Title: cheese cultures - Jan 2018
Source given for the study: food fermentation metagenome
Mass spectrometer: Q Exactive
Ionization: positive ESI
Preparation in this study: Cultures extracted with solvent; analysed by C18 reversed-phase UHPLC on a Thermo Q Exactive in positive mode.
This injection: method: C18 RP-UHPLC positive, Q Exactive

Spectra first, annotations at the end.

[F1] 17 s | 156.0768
156.0767 = 170 C6H10N3O2+ precursor
111.0746 = 29
110.0712 = 1000 C5H8N3+ histidine immonium
95.0603 = 73 C5H7N2+ loss of CH3NO2
93.0447 = 24
85.0760 = 26
83.0604 = 33
74.0966 = 28
72.0810 = 22
[F2] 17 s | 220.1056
220.1056 = 487 C9H15N3NaO2+ precursor
177.0608 = 102
176.1156 = 194 C8H15N3Na+ loss of CO2
176.0795 = 68 C7H11N3NaO+ loss of C2H4O
161.0889 = 28
160.0845 = 530 C7H11N3Na+ loss of C2H4O2
159.0506 = 31
147.0729 = 24
146.0688 = 697 C6H9N3Na+ loss of C3H6O2
138.1024 = 27
134.0406 = 30
133.0372 = 1000 C5H6N2NaO+ loss of C4H9NO
117.0422 = 367 C5H6N2Na+
82.9449 = 44
[F3] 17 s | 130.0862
130.0862 = 385 C6H12NO2+ precursor
112.1120 = 70
85.0841 = 30
84.0808 = 1000 C5H10N+ loss of CH2O2
84.0445 = 322 C4H6NO+ loss of C2H6O
70.0654 = 34
[F4] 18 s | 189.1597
189.1597 = 492 C9H21N2O2+ precursor
172.1528 = 34
171.1491 = 134
145.1419 = 42
144.1382 = 229 C8H18NO+ loss of CH3NO
130.0862 = 998 C6H12NO2+ loss of C3H9N
114.0914 = 82
112.1121 = 34
85.0648 = 47
84.0809 = 1000 C5H10N+
72.0810 = 38
70.0654 = 52
60.0812 = 500 C3H10N+ protonated trimethylamine
58.0655 = 37
[F5] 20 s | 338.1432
338.1431 = 1000 C12H21N5NaO5+ precursor
321.1163 = 113 C12H18N4NaO5+ loss of NH3
320.1324 = 35 C12H19N5NaO4+ loss of H2O
293.1215 = 115 C11H18N4NaO4+ loss of CH3NO
279.1049 = 14
278.1227 = 12 C10H17N5NaO3+ loss of C2H4O2
210.0851 = 15 C7H13N3NaO3+
193.0583 = 85 C7H10N2NaO3+
192.0741 = 19 C7H11N3NaO2+
168.0743 = 41 C5H11N3NaO2+
164.9301 = 17
152.0319 = 21 C5H7NNaO3+
151.0478 = 14 C5H8N2NaO2+
124.0369 = 11 C4H7NNaO2+
[F6] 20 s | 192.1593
192.1593 = 1000 C9H22NO3+ precursor
175.1522 = 41
174.1488 = 862 C9H20NO2+ loss of H2O
156.1382 = 244 C9H18NO+ loss of 2 H2O
138.1275 = 26 C9H16N+ loss of 3 H2O
134.1175 = 18
116.1069 = 141 C6H14NO+ loss of C3H8O2
114.0912 = 37 C6H12NO+ loss of C3H10O2
98.0964 = 323 C6H12N+ loss of C3H10O3
96.0808 = 19 C6H10N+ loss of C3H12O3
81.0700 = 26 C6H9+
70.0653 = 17
59.0495 = 69 C3H7O+
55.0547 = 19
[F7] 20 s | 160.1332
160.1331 = 1000 C8H18NO2+ precursor
113.0708 = 12
102.0630 = 13
101.0596 = 458 C5H9O2+ loss of C3H9N
83.0492 = 55 C5H7O+ loss of C3H11NO
70.0654 = 21 C4H8N+ loss of C4H10O2
60.0812 = 290 C3H10N+
59.0495 = 16
55.0547 = 99 C4H7+
[F8] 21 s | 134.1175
134.1174 = 1000 C6H16NO2+ precursor
116.1069 = 119 C6H14NO+ loss of H2O
116.0705 = 31
103.0946 = 34
102.0913 = 980 C5H12NO+ loss of CH4O
98.0964 = 363 C6H12N+ loss of 2 H2O
88.0393 = 66
74.0602 = 52 C3H8NO+ loss of C3H8O
74.0239 = 95
70.0654 = 24
60.0811 = 24
58.0655 = 43 C3H8N+ loss of C3H8O2
56.0499 = 23
[F9] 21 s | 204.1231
204.1230 = 337 C9H18NO4+ precursor
186.9122 = 20
145.0494 = 167 C6H9O4+ loss of C3H9N
144.1020 = 31
86.0318 = 22
85.0285 = 1000 C4H5O2+
60.0812 = 153 C3H10N+
[F10] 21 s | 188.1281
188.1279 = 893 C9H18NO3+ precursor
171.1490 = 77
145.1416 = 50
144.1382 = 1000 C8H18NO+ loss of CO2
130.0862 = 286 C6H12NO2+ loss of C3H6O
129.0544 = 53 C6H9O3+ loss of C3H9N
114.0912 = 46 C6H12NO+ loss of C3H6O2
111.0440 = 32
84.0808 = 308 C5H10N+
83.0492 = 36
70.0654 = 93 C4H8N+
67.0545 = 95 C5H7+
60.0812 = 436 C3H10N+
57.0339 = 65 C3H5O+
[F11] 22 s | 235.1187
235.1189 = 1000 C11H15N4O2+ precursor
217.1081 = 22 C11H13N4O+ loss of H2O
207.1241 = 45 C10H15N4O+ loss of CO
166.0610 = 52 C7H8N3O2+ loss of C4H7N
162.1025 = 69 C9H12N3+ loss of C2H3NO2
148.0603 = 19
138.0660 = 17 C6H8N3O+ loss of C5H7NO
118.0862 = 88
110.0712 = 250 C5H8N3+
84.0806 = 9
82.0526 = 22
80.9480 = 19
70.0654 = 102 C4H8N+
60.0448 = 18
[F12] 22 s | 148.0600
148.0604 = 49 C5H10NO4+ precursor
130.0862 = 53
130.0498 = 258 C5H8NO3+ loss of H2O
120.0113 = 58
102.0549 = 316 C4H8NO2+ loss of CH2O2
88.0474 = 25
87.0440 = 21
85.0477 = 32
85.0284 = 42 C4H5O2+ loss of CH5NO2
84.0808 = 155
84.0444 = 1000 C4H6NO+ loss of CH2O2 + H2O
74.0061 = 56
69.0338 = 41
56.0499 = 23 C3H6N+ loss of C2H4O4
[F13] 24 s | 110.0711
110.0713 = 1000 C5H8N3+ precursor
105.0033 = 79
100.0242 = 38
93.0447 = 386 C5H5N2+ loss of NH3
83.0604 = 653 C4H7N2+ loss of HCN
83.0493 = 618
82.0652 = 28
82.0526 = 77
81.0448 = 85 C4H5N2+ loss of CH3N
69.0338 = 166
65.0390 = 60
56.0500 = 51 C3H6N+ loss of C2H2N2
55.0547 = 424 C4H7+ loss of CHN3
55.0183 = 156
[F14] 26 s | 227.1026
227.1031 = 158 C10H15N2O4+ precursor
209.1055 = 33
209.0915 = 58 C10H13N2O3+ loss of H2O
181.0963 = 123 C9H13N2O2+ loss of CH2O2
156.0767 = 28
138.0659 = 21
129.0657 = 88 C5H9N2O2+ loss of C5H6O2
117.0740 = 23
116.0705 = 1000 C5H10NO2+
110.0712 = 553
90.9766 = 43
84.0444 = 532 C4H6NO+
83.0604 = 325 C4H7N2+
70.0654 = 334 C4H8N+
[F15] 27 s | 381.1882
381.1873 = 128 C16H25N6O5+ precursor
346.1511 = 58 C16H20N5O4+ loss of H2O + NH3
266.1244 = 616 C11H16N5O3+
249.0979 = 369 C11H13N4O3+
248.1142 = 96 C11H14N5O2+
227.1025 = 156 C10H15N2O4+
226.1185 = 174 C10H16N3O3+
221.1033 = 95 C10H13N4O2+
156.0770 = 43 C6H10N3O2+
155.0926 = 720 C6H11N4O+
138.0660 = 45 C6H8N3O+
123.0552 = 43 C6H7N2O+
116.0705 = 63 C5H10NO2+
110.0713 = 1000 C5H8N3+
[F16] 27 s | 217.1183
217.1184 = 161 C9H17N2O4+ precursor
199.1075 = 53 C9H15N2O3+ loss of H2O
117.0739 = 31
116.0705 = 1000 C5H10NO2+ from *N1CCCC1C(=O)O
114.0550 = 21 C5H8NO2+ from *N1CCCC1C(=O)O
84.0444 = 23 C4H6NO+
80.9479 = 42
74.0602 = 355 C3H8NO+
70.0654 = 217 C4H8N+ pyrrolinium (proline/pyrrolidine immonium)
56.0499 = 30 C3H6N+
[F17] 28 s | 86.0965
86.0965 = 1000 C5H12N+ precursor
69.0702 = 957 C5H9+ loss of NH3
69.0338 = 22
67.0545 = 30
58.0656 = 89 C3H8N+ loss of C2H4
57.0577 = 263
56.0499 = 78 C3H6N+ loss of C2H6
53.0027 = 28
[F18] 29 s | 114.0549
114.0550 = 413 C5H8NO2+ precursor
90.9477 = 21
87.0553 = 92
86.0601 = 32
73.0480 = 21
72.9373 = 77
72.0446 = 1000 C3H6NO+ loss of C2H2O
68.0498 = 78 C4H6N+ loss of CH2O2
60.0448 = 128 C2H6NO+ loss of C3H2O
55.0183 = 224 C3H3O+ loss of C2H5NO
[F19] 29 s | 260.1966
260.1965 = 180 C12H26N3O3+ precursor
243.1701 = 112 C12H23N2O3+ loss of NH3
147.1127 = 47 C6H15N2O2+
147.0763 = 62 C5H11N2O3+
132.1018 = 27 C6H14NO2+
130.0498 = 31 C5H8NO3+
129.1021 = 244 C6H13N2O+
101.1073 = 43 C5H13N2+
86.0964 = 95 C5H12N+
85.0841 = 26
84.0808 = 1000 C5H10N+
[F20] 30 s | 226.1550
226.1548 = 536 C11H20N3O2+ precursor
210.1317 = 61
209.1285 = 1000 C11H17N2O2+ loss of NH3
181.1335 = 53 C10H17N2O+ loss of CH3NO
148.0368 = 73
125.0709 = 165 C6H9N2O+
116.0706 = 423 C5H10NO2+
110.0713 = 208 C5H8N3+
90.9766 = 42
84.0809 = 97 C5H10N+
84.0445 = 169 C4H6NO+
83.0605 = 140 C4H7N2+
82.0652 = 280 C5H8N+
70.0654 = 222 C4H8N+

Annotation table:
F1 (156.0768): Best structure, with high confidence: histidine, NC(Cc1c[nH]cn1)C(=O)O (C6H9N3O2, [M+H]+). Likely class: Carboxylic acids and derivatives.
Candidates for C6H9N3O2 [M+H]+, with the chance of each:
  0.91 histidine, NC(Cc1c[nH]cn1)C(=O)O
  0.09 something else
F2 (220.1056): Likely formula C9H15N3O2 ([M+Na]+, ion C9H15N3NaO2+). Likely class: Carboxylic acids and derivatives.
Candidates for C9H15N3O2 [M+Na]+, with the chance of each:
  0.35 Hercynine, C[N+](C)(C)C(Cc1cnc[nH]1)C(=O)[O-]
  0.10 2-[ethyl(methyl)amino]-3-(1H-imidazol-5-yl)propanoic acid, CCN(C)C(Cc1cnc[nH]1)C(=O)O
  0.55 something else
F3 (130.0862): The ion is C6H12NO2+. Likely class: Carboxylic acids and derivatives. May be an in-source fragment. Co-elutes with F4, which gives this ion as a fragment: possibly formed in the source.
F4 (189.1597): Putatively Nepsilon,nepsilon,nepsilon-trimethyllysine (C9H20N2O2, [M+H]+): C[N+](C)(C)CCCCC(N)C(=O)[O-]. Class: Organic acids and derivatives > Carboxylic acids and derivatives.
F5 (338.1432): Likely formula C12H21N5O5 ([M+Na]+, ion C12H21N5NaO5+). Likely class: Carboxylic acids and derivatives.
Candidates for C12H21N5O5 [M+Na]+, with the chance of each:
  0.54 N2-Acetyl-glutaminyl-glutamamide, CC(=O)NC(CCC(N)=O)C(=O)NC(CCC(N)=O)C(N)=O
  0.46 something else
F6 (192.1593): Neutral formula C9H21NO3 ([M+H]+); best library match Triisopropanolamine, SMILES CC(O)CN(CC(C)O)CC(C)O.
F7 (160.1332): The ion is C8H18NO2+.
F8 (134.1175): Tentative composition C6H16NO2+.
F9 (204.1231): The ion is C9H18NO4+. Likely class: Carboxylic acids and derivatives.
F10 (188.1281): The ion is C9H18NO3+.
F11 (235.1187): C11H14N4O2, [M+H]+: Cyclo(his-pro) or an isomer (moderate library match). [nH]1cncc1CC1NC(=O)C2CCCN2C1=O. Belongs to Organic acids and derivatives > Carboxylic acids and derivatives.
F12 (148.0600): Neutral formula C5H9NO4 ([M+H]+); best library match glutamic acid, SMILES NC(CCC(=O)O)C(=O)O. Belongs to Organic acids and derivatives > Carboxylic acids and derivatives.
F13 (110.0711): The ion is C5H8N3+. May be an in-source fragment.
F14 (227.1026): The ion is C10H15N2O4+. Likely class: Carboxylic acids and derivatives.
Candidates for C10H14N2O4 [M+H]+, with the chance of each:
  0.20 PyroGlu-Pro, O=C1CCC(C(=O)N2CCCC2C(=O)O)N1
  0.03 CC1=NC(C(=O)N2CCCC2C(=O)O)CO1
  0.77 something else
F15 (381.1882): Likely formula C16H24N6O5 ([M+H]+, ion C16H25N6O5+). Likely class: Carboxylic acids and derivatives.
Candidates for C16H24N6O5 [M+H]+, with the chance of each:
  0.43 NC(=O)CCC(NC(=O)C(N)Cc1cnc[nH]1)C(=O)N1CCCC1C(=O)O
  0.57 something else
F16 (217.1183): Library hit: H-thr-pro-oh; C9H16N2O4; [M+H]+; CC(O)C(N)C(=O)N1CCCC1C(=O)O. Class: Organic acids and derivatives / Carboxylic acids and derivatives.
F17 (86.0965): The ion is C5H12N+. May be an in-source fragment.
F18 (114.0549): The ion is C5H8NO2+.
F19 (260.1966): Putatively H-Lys-Leu-OH (C12H25N3O3, [M+H]+): CC(C)CC(NC(=O)C(N)CCCCN)C(=O)O The spectrum does not separate it from Lysyl-Isoleucine (CCC(C)C(NC(=O)C(N)CCCCN)C(=O)O). Class: Carboxylic acids and derivatives.
F20 (226.1550): The ion is C11H20N3O2+.
